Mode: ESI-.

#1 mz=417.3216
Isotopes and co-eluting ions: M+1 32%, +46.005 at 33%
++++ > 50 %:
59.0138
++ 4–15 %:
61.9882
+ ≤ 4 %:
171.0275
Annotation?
Composition C23H45O6-; not identified further. Observed at 1526 s. Energy setting: 30.

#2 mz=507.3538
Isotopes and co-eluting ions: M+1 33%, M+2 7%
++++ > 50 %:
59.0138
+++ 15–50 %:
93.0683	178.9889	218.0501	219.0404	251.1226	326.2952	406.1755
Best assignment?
Unassigned. Observed at 1526 s. Energy setting: 30.

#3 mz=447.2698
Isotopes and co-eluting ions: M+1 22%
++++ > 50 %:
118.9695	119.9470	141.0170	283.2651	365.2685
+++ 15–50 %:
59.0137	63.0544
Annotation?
No confident match or formula. Observed at 1527 s. Energy setting: 30.

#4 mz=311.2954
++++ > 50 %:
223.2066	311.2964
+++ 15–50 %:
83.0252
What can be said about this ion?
Composition C20H39O2-; not identified further. Observed at 1527 s. Energy setting: 30.

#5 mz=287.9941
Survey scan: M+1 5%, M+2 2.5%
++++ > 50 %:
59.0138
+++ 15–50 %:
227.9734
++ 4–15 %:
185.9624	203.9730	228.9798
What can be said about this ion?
The ion is best explained as C6H11NO8PS-. Observed at 1528 s. Energy setting: 30.

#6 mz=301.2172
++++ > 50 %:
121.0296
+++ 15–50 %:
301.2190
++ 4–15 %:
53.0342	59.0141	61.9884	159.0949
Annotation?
Composition C20H29O2-; not identified further. Observed at 1530 s. Energy setting: 30.

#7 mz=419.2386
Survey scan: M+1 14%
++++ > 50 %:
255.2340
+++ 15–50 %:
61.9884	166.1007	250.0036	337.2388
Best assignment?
No confident match or formula. Observed at 1531 s. Energy setting: 30.

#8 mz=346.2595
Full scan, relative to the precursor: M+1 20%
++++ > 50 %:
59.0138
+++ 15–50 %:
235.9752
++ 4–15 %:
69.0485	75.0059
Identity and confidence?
Composition C18H36NO5-; not identified further. Observed at 1532 s. Energy setting: 30.

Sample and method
Organism: Caenorhabditis elegans
Mass spectrometer: Thermo Orbitrap ID-X Tribrid
Study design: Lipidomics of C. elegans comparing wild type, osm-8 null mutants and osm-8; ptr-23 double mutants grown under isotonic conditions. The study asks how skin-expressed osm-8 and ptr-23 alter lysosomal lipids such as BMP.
Material: whole worms (day 1 adults)
Genotype: osm-8(dr170) mutant
Medium: NGM plates with OP50, 51 mM NaCl
Time: day 1 adult
Method: negative mode lipidomics, C18
Dataset: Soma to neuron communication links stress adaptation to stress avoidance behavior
